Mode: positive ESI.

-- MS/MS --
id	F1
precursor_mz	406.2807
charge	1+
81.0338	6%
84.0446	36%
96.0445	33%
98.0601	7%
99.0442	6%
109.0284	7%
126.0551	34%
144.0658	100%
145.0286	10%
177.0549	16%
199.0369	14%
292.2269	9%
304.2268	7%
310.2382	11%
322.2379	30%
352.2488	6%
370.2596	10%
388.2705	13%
Likely formula C20H39NO7 ([M+H]+, ion C20H40NO7+). RT = 638 s.
Peak assignments: 81.0338 C5H5O+; 84.0446 C4H6NO+; 96.0445 C5H6NO+; 98.0601 C5H8NO+; 99.0442 C5H7O2+; 109.0284 C6H5O2+; 126.0551 C6H8NO2+; 144.0658 C6H10NO3+; 145.0286 C9H5O2+; 177.0549 C10H9O3+; 292.2269 C18H30NO2+; 304.2268 C19H30NO2+; 310.2382 C18H32NO3+; 322.2379 C19H32NO3+; 352.2488 C20H34NO4+; 370.2596 C20H36NO5+; 388.2705 C20H38NO6+
Ranked candidates for C20H39NO7 [M+H]+: CCCCCCCCCCCC(O)CC(=O)NC(C=O)C(O)C(O)C(O)CO, p=0.15; CCCCCCCCCCCC(O)CC(=O)NC1C(O)OC(CO)C(O)C1O (in silico), p=0.06; CCCCCCCCCCCCC(O)C(=O)NC(C=O)C(O)C(O)C(O)CO, p=0.04; not listed, p=0.75

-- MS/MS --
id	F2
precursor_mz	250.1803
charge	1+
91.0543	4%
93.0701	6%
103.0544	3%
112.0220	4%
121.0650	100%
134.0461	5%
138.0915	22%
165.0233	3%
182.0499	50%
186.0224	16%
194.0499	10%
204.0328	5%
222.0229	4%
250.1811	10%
Likely formula C15H23NO2 ([M+H]+, ion C15H24NO2+). RT = 621 s.
Peak assignments: 91.0543 C7H7+; 93.0701 C7H9+; 121.0650 C8H9O+; 138.0915 C8H12NO+; 250.1811 precursor
Ranked candidates for C15H23NO2 [M+H]+: C7:0 Tyramine, CCCCCCC(=O)NCCc1ccc(O)cc1 (in silico), p=0.11; N-[2-(3-hydroxyphenyl)ethyl]heptanamide, CCCCCCC(=O)NCCc1cccc(O)c1, p=0.06; N-[2-(4-hydroxyphenyl)ethyl]-4-methylhexanamide, CCC(C)CCC(=O)NCCc1ccc(O)cc1, p=0.03; N-[2-(4-hydroxyphenyl)ethyl]-5-methylhexanamide, CC(C)CCCC(=O)NCCc1ccc(O)cc1, p=0.03; not listed, p=0.77

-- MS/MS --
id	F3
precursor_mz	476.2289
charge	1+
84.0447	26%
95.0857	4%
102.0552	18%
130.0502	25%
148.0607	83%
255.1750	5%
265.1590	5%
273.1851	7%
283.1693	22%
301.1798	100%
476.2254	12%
Composition C25H34NO8+; not identified further. RT = 623 s.
Peak assignments: 84.0447 C4H6NO+; 102.0552 C4H8NO2+; 130.0502 C5H8NO3+; 148.0607 C5H10NO4+; 255.1750 C18H23O+; 265.1590 C19H21O+; 273.1851 C18H25O2+; 283.1693 C19H23O2+; 301.1798 C19H25O3+; 476.2254 precursor

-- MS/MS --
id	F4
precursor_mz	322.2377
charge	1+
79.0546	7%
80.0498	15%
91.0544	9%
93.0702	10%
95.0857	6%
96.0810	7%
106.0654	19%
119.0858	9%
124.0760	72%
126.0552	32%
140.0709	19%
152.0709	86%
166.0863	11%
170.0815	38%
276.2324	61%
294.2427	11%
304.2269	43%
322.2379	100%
Composition C19H32NO3+; not identified further. RT = 631 s.
Peak assignments: 79.0546 C6H7+; 80.0498 C5H6N+; 91.0544 C7H7+; 93.0702 C7H9+; 95.0857 C7H11+; 96.0810 C6H10N+; 106.0654 C7H8N+; 119.0858 C9H11+; 124.0760 C7H10NO+; 126.0552 C6H8NO2+; 140.0709 C7H10NO2+; 152.0709 C8H10NO2+; 166.0863 C9H12NO2+; 170.0815 C8H12NO3+; 276.2324 C18H30NO+; 294.2427 C18H32NO2+; 304.2269 C19H30NO2+; 322.2379 precursor

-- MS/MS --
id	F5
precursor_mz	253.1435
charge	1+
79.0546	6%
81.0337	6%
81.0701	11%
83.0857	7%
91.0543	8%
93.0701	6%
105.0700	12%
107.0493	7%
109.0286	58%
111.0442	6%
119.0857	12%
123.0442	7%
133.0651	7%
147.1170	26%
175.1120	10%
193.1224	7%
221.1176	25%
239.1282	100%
Likely formula C14H20O4 ([M+H]+, ion C14H21O4+). RT = 648 s.
Peak assignments: 79.0546 C6H7+; 81.0337 C5H5O+; 81.0701 C6H9+; 83.0857 C6H11+; 91.0543 C7H7+; 93.0701 C7H9+; 105.0700 C8H9+; 107.0493 C7H7O+; 109.0286 C6H5O2+; 111.0442 C6H7O2+; 119.0857 C9H11+; 123.0442 C7H7O2+; 133.0651 C9H9O+; 147.1170 C11H15+; 175.1120 C12H15O+; 193.1224 C12H17O2+; 221.1176 C13H17O3+; 239.1282 C13H19O4+
Ranked candidates for C14H20O4 [M+H]+: methyl 8-(5-formylfuran-2-yl)octanoate, COC(=O)CCCCCCCc1ccc(C=O)o1, p=0.26; not listed, p=0.74

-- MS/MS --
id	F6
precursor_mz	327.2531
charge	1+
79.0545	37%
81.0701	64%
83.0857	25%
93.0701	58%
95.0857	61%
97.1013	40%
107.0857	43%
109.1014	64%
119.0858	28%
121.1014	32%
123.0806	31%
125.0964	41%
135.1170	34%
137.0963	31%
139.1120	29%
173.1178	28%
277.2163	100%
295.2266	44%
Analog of methyl (2E,6E,10R)-10,11-dihydroxy-3,7,11-trimethyldodeca-2,6-dienoate (COC(=O)C=C(C)CCC=C(C)CCC(O)C(C)(C)O); mass difference +42.0470, +C3H6. Likely C19H34O4, observed as [M+H]+. The formula is firmer than the structure. RT = 643 s.
Peak assignments: 79.0545 C6H7+; 81.0701 C6H9+; 83.0857 C6H11+; 93.0701 C7H9+; 95.0857 C7H11+; 97.1013 C7H13+; 107.0857 C8H11+; 109.1014 C8H13+; 119.0858 C9H11+; 121.1014 C9H13+; 123.0806 C8H11O+; 125.0964 C8H13O+; 135.1170 C10H15+; 137.0963 C9H13O+; 277.2163 C18H29O2+; 295.2266 C18H31O3+

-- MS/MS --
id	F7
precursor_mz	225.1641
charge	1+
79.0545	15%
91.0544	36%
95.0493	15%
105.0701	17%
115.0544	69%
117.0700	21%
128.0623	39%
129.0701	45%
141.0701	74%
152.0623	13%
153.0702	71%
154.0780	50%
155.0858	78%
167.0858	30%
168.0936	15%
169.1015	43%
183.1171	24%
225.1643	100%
Composition C17H21+; not identified further. RT = 637 s.
Peak assignments: 79.0545 C6H7+; 91.0544 C7H7+; 105.0701 C8H9+; 115.0544 C9H7+; 117.0700 C9H9+; 128.0623 C10H8+•; 129.0701 C10H9+; 141.0701 C11H9+; 153.0702 C12H9+; 154.0780 C12H10+•; 155.0858 C12H11+; 167.0858 C13H11+; 168.0936 C13H12+•; 169.1015 C13H13+; 183.1171 C14H15+; 225.1643 precursor

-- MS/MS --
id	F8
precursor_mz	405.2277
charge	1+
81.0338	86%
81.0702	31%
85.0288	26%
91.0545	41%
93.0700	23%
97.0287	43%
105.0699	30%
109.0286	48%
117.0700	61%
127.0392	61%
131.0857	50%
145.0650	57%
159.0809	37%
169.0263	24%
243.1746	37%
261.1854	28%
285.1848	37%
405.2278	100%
Composition C23H33O6+; not identified further. RT = 639 s.
Peak assignments: 81.0338 C5H5O+; 81.0702 C6H9+; 85.0288 C4H5O2+; 91.0545 C7H7+; 93.0700 C7H9+; 97.0287 C5H5O2+; 105.0699 C8H9+; 109.0286 C6H5O2+; 117.0700 C9H9+; 127.0392 C6H7O3+; 131.0857 C10H11+; 145.0650 C10H9O+; 159.0809 C11H11O+; 243.1746 C17H23O+; 261.1854 C17H25O2+; 285.1848 C19H25O2+; 405.2278 precursor

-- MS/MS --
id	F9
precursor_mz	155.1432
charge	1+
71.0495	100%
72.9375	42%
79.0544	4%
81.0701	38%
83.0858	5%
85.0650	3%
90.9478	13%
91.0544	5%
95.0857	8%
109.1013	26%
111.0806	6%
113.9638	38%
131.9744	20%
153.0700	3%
Likely formula C10H18O ([M+H]+, ion C10H19O+). RT = 645 s.
Peak assignments: 71.0495 C4H7O+; 79.0544 C6H7+; 81.0701 C6H9+; 83.0858 C6H11+; 95.0857 C7H11+; 109.1013 C8H13+; 111.0806 C7H11O+
Ranked candidates for C10H18O [M+H]+: dec-3-en-2-one, CCCCCCC=CC(C)=O, p=0.36; dec-2-enal, CCCCCCCC=CC=O, p=0.08; Linalool, C=CC(C)(O)CCC=C(C)C, p=0.08; not listed, p=0.48

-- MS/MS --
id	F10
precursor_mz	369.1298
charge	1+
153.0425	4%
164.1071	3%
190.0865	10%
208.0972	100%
Formula only (level 4): C16H20N2O8, [M+H]+. RT = 644 s.
Peak assignments: 190.0865 C11H12NO2+; 208.0972 C11H14NO3+

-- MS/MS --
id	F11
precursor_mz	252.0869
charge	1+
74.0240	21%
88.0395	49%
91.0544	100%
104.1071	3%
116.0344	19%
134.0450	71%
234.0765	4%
C12H13NO5, seen as [M+H]+. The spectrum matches Phenylacetylaspartic acid, O=C(O)CC(NC(=O)Cc1ccccc1)C(=O)O (MSI level 2). RT = 628 s.
Peak assignments: 74.0240 C2H4NO2+; 88.0395 C3H6NO2+; 91.0544 C7H7+ benzyl/tropylium; 116.0344 C4H6NO3+; 134.0450 C4H8NO4+; 234.0765 C12H12NO4+

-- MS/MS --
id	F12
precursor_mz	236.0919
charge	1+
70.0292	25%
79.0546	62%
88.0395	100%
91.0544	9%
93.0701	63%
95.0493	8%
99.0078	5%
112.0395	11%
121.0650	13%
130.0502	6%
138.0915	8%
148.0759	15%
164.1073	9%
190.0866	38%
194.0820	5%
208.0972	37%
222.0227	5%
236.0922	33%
Composition C12H14NO4+; not identified further. RT = 640 s.
Peak assignments: 70.0292 C3H4NO+; 79.0546 C6H7+; 88.0395 C3H6NO2+; 91.0544 C7H7+; 93.0701 C7H9+; 95.0493 C6H7O+; 99.0078 C4H3O3+; 112.0395 C5H6NO2+; 121.0650 C8H9O+; 130.0502 C5H8NO3+; 138.0915 C8H12NO+; 148.0759 C9H10NO+; 164.1073 C10H14NO+; 190.0866 C11H12NO2+; 194.0820 C10H12NO3+; 208.0972 C11H14NO3+; 236.0922 precursor

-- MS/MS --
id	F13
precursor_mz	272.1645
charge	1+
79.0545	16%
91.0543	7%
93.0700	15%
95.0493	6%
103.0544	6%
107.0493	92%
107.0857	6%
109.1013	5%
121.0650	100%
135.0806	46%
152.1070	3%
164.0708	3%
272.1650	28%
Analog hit: FA 10:3 amide of tyramine | [M+H]+ | delta -14.0157 | -CH2. So [M+H]+ of C17H21NO2. The scaffold is a hypothesis. RT = 638 s.
Peak assignments: 79.0545 C6H7+; 91.0543 C7H7+; 93.0700 C7H9+; 95.0493 C6H7O+; 103.0544 C8H7+; 107.0493 C7H7O+; 107.0857 C8H11+; 109.1013 C8H13+; 121.0650 C8H9O+; 135.0806 C9H11O+; 152.1070 C9H14NO+; 164.0708 C9H10NO2+; 272.1650 precursor

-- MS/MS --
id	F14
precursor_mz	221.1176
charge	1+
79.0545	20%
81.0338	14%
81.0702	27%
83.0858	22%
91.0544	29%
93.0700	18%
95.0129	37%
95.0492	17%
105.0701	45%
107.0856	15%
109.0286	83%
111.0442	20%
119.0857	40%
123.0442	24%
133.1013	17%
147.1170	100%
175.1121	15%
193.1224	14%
Composition C13H17O3+; not identified further. RT = 637 s.
Peak assignments: 79.0545 C6H7+; 81.0338 C5H5O+; 81.0702 C6H9+; 83.0858 C6H11+; 91.0544 C7H7+; 93.0700 C7H9+; 95.0129 C5H3O2+; 95.0492 C6H7O+; 105.0701 C8H9+; 107.0856 C8H11+; 109.0286 C6H5O2+; 111.0442 C6H7O2+; 119.0857 C9H11+; 123.0442 C7H7O2+; 133.1013 C10H13+; 147.1170 C11H15+; 175.1121 C12H15O+; 193.1224 C12H17O2+

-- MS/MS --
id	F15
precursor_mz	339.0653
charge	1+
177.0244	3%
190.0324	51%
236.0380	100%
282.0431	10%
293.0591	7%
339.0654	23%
Likely formula C14H14N2O6S ([M+H]+, ion C14H15N2O6S+). RT = 636 s.
Peak assignments: 190.0324 C10H8NOS+; 236.0380 C11H10NO3S+; 282.0431 C12H12NO5S+; 293.0591 C13H13N2O4S+; 339.0654 precursor

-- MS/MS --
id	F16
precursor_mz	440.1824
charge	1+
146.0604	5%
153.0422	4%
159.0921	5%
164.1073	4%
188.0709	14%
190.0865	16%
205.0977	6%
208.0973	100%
Likely formula C23H25N3O6 ([M+H]+, ion C23H26N3O6+). RT = 625 s.
Peak assignments: 146.0604 C9H8NO+; 159.0921 C10H11N2+; 188.0709 C11H10NO2+; 190.0865 C11H12NO2+; 205.0977 C11H13N2O2+; 208.0973 C11H14NO3+
Ranked candidates for C23H25N3O6 [M+H]+: CC(C)C(Nc1ccc(C(=O)O)cc1O)C(=O)NC(Cc1c[nH]c2ccccc12)C(=O)O (in silico), p=0.17; CC(C)C(Nc1cc(C(=O)O)ccc1O)C(=O)NC(Cc1c[nH]c2ccccc12)C(=O)O (in silico), p=0.05; not listed, p=0.78

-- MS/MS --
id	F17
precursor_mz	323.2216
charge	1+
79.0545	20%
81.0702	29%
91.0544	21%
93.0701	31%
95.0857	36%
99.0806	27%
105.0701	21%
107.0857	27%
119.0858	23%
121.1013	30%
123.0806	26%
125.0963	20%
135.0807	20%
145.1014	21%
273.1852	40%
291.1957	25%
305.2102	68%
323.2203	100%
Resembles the [M+H-H2O]+ spectrum of FA 18:3;O2 (m/z 293.2111); the precursor differs by +CH2O. Ion formula C19H31O4+. The formula is firmer than the structure. RT = 620 s.
Peak assignments: 79.0545 C6H7+; 81.0702 C6H9+; 91.0544 C7H7+; 93.0701 C7H9+; 95.0857 C7H11+; 99.0806 C6H11O+; 105.0701 C8H9+; 107.0857 C8H11+; 119.0858 C9H11+; 121.1013 C9H13+; 123.0806 C8H11O+; 125.0963 C8H13O+; 135.0807 C9H11O+; 145.1014 C11H13+; 305.2102 C19H29O3+; 323.2203 precursor

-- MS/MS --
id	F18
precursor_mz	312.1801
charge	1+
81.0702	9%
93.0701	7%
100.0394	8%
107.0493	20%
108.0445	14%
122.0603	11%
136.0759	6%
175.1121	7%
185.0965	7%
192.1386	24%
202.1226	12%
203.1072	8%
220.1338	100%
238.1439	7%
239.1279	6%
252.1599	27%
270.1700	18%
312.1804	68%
Composition C16H26NO5+; not identified further. RT = 649 s.
Peak assignments: 81.0702 C6H9+; 93.0701 C7H9+; 100.0394 C4H6NO2+; 107.0493 C7H7O+; 108.0445 C6H6NO+; 122.0603 C7H8NO+; 136.0759 C8H10NO+; 175.1121 C12H15O+; 185.0965 C13H13O+; 192.1386 C12H18NO+; 202.1226 C13H16NO+; 203.1072 C13H15O2+; 220.1338 C13H18NO2+; 238.1439 C13H20NO3+; 239.1279 C13H19O4+; 252.1599 C14H22NO3+; 270.1700 C14H24NO4+; 312.1804 precursor

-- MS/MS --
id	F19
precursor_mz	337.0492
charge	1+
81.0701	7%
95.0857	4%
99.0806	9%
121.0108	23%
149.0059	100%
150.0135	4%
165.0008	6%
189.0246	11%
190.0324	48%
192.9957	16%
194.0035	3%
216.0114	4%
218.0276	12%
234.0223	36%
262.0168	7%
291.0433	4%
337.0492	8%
Likely formula C14H12N2O6S ([M+H]+, ion C14H13N2O6S+). RT = 641 s.
Peak assignments: 81.0701 C6H9+; 121.0108 C7H5S+; 149.0059 C8H5OS+; 165.0008 C8H5O2S+; 189.0246 C10H7NOS+•; 190.0324 C10H8NOS+; 192.9957 C9H5O3S+; 218.0276 C11H8NO2S+; 234.0223 C11H8NO3S+; 262.0168 C12H8NO4S+; 337.0492 precursor

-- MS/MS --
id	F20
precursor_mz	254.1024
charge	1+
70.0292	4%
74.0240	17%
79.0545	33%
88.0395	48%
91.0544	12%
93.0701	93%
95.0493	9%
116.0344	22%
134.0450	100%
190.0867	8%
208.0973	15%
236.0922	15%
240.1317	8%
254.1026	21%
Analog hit: Phenylacetylaspartic acid | O=C(O)CC(NC(=O)Cc1ccccc1)C(=O)O | [M+H]+ | delta +2.0157 | +H2. Formula C12H15NO5, [M+H]+. Most simply two more hydrogens (a reduced form), position undetermined. Treat the relationship as a lead only. RT = 636 s.
Peak assignments: 70.0292 C3H4NO+; 74.0240 C2H4NO2+; 88.0395 C3H6NO2+; 91.0544 C7H7+; 93.0701 C7H9+; 116.0344 C4H6NO3+; 134.0450 C4H8NO4+; 208.0973 C11H14NO3+; 236.0922 C12H14NO4+; 254.1026 precursor

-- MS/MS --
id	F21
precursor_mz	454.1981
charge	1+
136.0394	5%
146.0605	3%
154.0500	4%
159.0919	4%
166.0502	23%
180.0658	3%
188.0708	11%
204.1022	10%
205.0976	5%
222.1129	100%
Tentative composition C24H28N3O6+. RT = 646 s.
Peak assignments: 136.0394 C7H6NO2+; 154.0500 C7H8NO3+; 166.0502 C8H8NO3+; 188.0708 C11H10NO2+; 204.1022 C12H14NO2+; 205.0976 C11H13N2O2+; 222.1129 C12H16NO3+

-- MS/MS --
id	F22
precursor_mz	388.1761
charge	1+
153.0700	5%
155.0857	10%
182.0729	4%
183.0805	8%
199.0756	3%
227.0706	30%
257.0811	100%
Composition C21H26NO6+; not identified further. RT = 650 s.
Peak assignments: 153.0700 C12H9+; 155.0857 C12H11+; 183.0805 C13H11O+; 227.0706 C14H11O3+; 257.0811 C15H13O4+

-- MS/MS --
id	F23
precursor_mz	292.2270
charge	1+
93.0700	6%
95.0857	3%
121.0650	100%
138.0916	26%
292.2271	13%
[M+H]+, C18H29NO2, CCCCCCCCCC(=O)NCCc1ccc(O)cc1, N-[2-(4-hydroxyphenyl)ethyl]decanamide [level 2]. RT = 621 s.
Peak assignments: 93.0700 C7H9+; 95.0857 C7H11+; 121.0650 C8H9O+; 138.0916 C8H12NO+; 292.2271 precursor

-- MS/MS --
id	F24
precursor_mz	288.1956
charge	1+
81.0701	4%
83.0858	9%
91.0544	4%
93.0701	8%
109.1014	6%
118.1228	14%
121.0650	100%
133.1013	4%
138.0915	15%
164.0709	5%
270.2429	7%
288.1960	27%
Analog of FA 11:1 amide of tyramine; mass difference -16.0313, -CH4. Ion C18H26NO2+, neutral C18H25NO2. Treat the relationship as a lead only. RT = 652 s.
Peak assignments: 81.0701 C6H9+; 83.0858 C6H11+; 91.0544 C7H7+; 93.0701 C7H9+; 121.0650 C8H9O+; 133.1013 C10H13+; 138.0915 C8H12NO+; 164.0709 C9H10NO2+; 288.1960 precursor

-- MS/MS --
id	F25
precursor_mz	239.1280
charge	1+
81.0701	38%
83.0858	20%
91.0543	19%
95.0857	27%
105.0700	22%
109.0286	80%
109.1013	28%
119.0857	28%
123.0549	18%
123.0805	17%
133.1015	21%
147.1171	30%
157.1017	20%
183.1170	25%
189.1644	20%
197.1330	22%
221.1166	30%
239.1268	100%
Composition C13H19O4+; not identified further. RT = 649 s.
Peak assignments: 81.0701 C6H9+; 83.0858 C6H11+; 91.0543 C7H7+; 95.0857 C7H11+; 105.0700 C8H9+; 109.0286 C6H5O2+; 109.1013 C8H13+; 119.0857 C9H11+; 123.0805 C8H11O+; 133.1015 C10H13+; 147.1171 C11H15+; 157.1017 C12H13+; 221.1166 C13H17O3+; 239.1268 precursor

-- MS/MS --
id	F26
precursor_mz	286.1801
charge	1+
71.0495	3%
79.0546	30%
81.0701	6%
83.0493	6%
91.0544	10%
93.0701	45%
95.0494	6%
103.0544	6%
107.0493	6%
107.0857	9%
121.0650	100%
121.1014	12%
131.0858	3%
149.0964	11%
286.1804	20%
Composition C18H24NO2+; not identified further. RT = 656 s.
Peak assignments: 79.0546 C6H7+; 81.0701 C6H9+; 83.0493 C5H7O+; 91.0544 C7H7+; 93.0701 C7H9+; 95.0494 C6H7O+; 103.0544 C8H7+; 107.0493 C7H7O+; 107.0857 C8H11+; 121.0650 C8H9O+; 121.1014 C9H13+; 149.0964 C10H13O+; 286.1804 precursor

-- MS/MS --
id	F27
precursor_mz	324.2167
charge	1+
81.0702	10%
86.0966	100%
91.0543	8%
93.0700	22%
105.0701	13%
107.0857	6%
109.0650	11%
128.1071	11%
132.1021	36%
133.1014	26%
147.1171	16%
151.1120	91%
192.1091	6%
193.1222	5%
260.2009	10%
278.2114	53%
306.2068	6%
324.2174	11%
[M+H]+ of JA-L-Ile (C18H29NO4); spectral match. CCC=CCC1C(=O)CCC1CC(=O)NC(C(=O)O)C(C)CC A positional isomer or stereoisomer could give the same spectrum. RT = 647 s.
Peak assignments: 81.0702 C6H9+; 86.0966 C5H12N+; 91.0543 C7H7+; 93.0700 C7H9+; 105.0701 C8H9+; 107.0857 C8H11+; 109.0650 C7H9O+; 128.1071 C7H14NO+; 132.1021 C6H14NO2+; 133.1014 C10H13+; 147.1171 C11H15+; 151.1120 C10H15O+; 193.1222 C12H17O2+; 260.2009 C17H26NO+; 278.2114 C17H28NO2+; 306.2068 C18H28NO3+; 324.2174 precursor

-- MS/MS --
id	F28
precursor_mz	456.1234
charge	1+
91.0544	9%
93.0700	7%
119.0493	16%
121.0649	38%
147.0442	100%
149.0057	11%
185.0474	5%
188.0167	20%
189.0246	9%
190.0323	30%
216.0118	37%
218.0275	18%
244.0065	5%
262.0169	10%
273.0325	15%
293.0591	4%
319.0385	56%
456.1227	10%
Likely formula C22H21N3O6S ([M+H]+, ion C22H22N3O6S+). RT = 632 s.
Peak assignments: 91.0544 C7H7+; 93.0700 C7H9+; 119.0493 C8H7O+; 121.0649 C8H9O+; 147.0442 C9H7O2+; 149.0057 C8H5OS+; 188.0167 C10H6NOS+; 190.0323 C10H8NOS+; 216.0118 C11H6NO2S+; 218.0275 C11H8NO2S+; 262.0169 C12H8NO4S+; 273.0325 C13H9N2O3S+; 319.0385 C14H11N2O5S+; 456.1227 precursor

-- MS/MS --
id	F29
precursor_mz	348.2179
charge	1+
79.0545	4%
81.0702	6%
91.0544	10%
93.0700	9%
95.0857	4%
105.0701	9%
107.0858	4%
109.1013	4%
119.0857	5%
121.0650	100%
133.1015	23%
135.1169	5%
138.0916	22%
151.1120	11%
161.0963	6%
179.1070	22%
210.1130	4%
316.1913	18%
Composition C20H30NO4+; not identified further. RT = 626 s.
Peak assignments: 79.0545 C6H7+; 81.0702 C6H9+; 91.0544 C7H7+; 93.0700 C7H9+; 105.0701 C8H9+; 107.0858 C8H11+; 119.0857 C9H11+; 121.0650 C8H9O+; 133.1015 C10H13+; 135.1169 C10H15+; 138.0916 C8H12NO+; 151.1120 C10H15O+; 161.0963 C11H13O+; 179.1070 C11H15O2+; 210.1130 C11H16NO3+; 316.1913 C19H26NO3+

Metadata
Organism or sample type: Solanum lycopersicum
Acquired on: Q Exactive
Preparation in this study: Extraction with methanol-water (1:1), amitriptyline internal standard, Scherzo column, Q Exactive, positive electrospray ionization.
Method: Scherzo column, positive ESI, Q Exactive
Extract: methanol-water (1:1)
Material: Endocarp
Dataset: Tomato Endophyte Positive Mode
Accession: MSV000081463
